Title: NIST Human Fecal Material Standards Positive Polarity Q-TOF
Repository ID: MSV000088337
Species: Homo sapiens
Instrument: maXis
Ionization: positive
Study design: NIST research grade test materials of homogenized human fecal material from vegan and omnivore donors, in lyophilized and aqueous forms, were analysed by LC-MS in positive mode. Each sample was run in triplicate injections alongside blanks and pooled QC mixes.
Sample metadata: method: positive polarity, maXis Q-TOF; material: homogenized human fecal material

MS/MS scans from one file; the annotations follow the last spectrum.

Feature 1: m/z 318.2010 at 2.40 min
strong (>30%): 86.0953 [C5H12N+] 159.1103 [C7H15N2O2+] 173.1262 [C8H17N2O2+] 203.0905 [C9H15O5+] 219.1113 [C12H15N2O2+ (C2H13NO3 lost)]
medium (5-30%): 72.0802 [C4H10N+] 84.0790 [C5H10N+] 119.0589 [C7H7N2+] 129.1000 [C6H13N2O+] 143.1149
Feature 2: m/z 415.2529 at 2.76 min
strong (>30%): 89.0580 [C4H9O2+] 133.0837 [C6H13O3+]
medium (5-30%): 90.0615 134.0871 177.1104 [C8H17O4+]
weak (<5%): 87.0429 [C4H7O2+] 103.0369 136.0733
Feature 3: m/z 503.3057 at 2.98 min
strong (>30%): 89.0582 [C4H9O2+ from *CCOCCO] 133.0839 [C6H13O3+ from *CCOCCOCCO]
medium (5-30%): 87.0429 [C4H7O2+] 90.0613 134.0873 177.1103 [C8H17O4+ from *CCOCCOCCOCCO]
weak (<5%): 131.0689 [C6H11O3+]
Feature 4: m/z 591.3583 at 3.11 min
strong (>30%): 89.0581 [C4H9O2+ from *CCOCCO] 133.0839 [C6H13O3+ from *CCOCCOCCO] 177.1103 [C8H17O4+ from *CCOCCOCCOCCO]
medium (5-30%): 87.0424 [C4H7O2+] 134.0872
weak (<5%): 90.0614 131.0681 [C6H11O3+] 175.0945 [C8H15O4+] 221.1364 [C10H21O5+ from *CCOCCOCCOCCOCCO]

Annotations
1 (318.2010): C14H28N3O5+; most likely C14H27N3O5 as [M+H]+. No structure assigned.
2 (415.2529): [M+H]+ of C18H38O10. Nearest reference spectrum Nonaethylene glycol, OCCOCCOCCOCCOCCOCCOCCOCCOCCO; the fit is partial, so an isomer is as likely. Compound class: Organooxygen compounds.
3 (503.3057): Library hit: undecaethylene glycol; C22H46O12; [M+H]+; OCCOCCOCCOCCOCCOCCOCCOCCOCCOCCOCCO. (Organooxygen compounds)
4 (591.3583): Putatively HO-PEG13-OH (C26H54O14, [M+H]+): C(COCCOCCOCCOCCOCCOCCOCCOCCOCCO)OCCOCCOCCO No standard was run, so an isomer is possible.
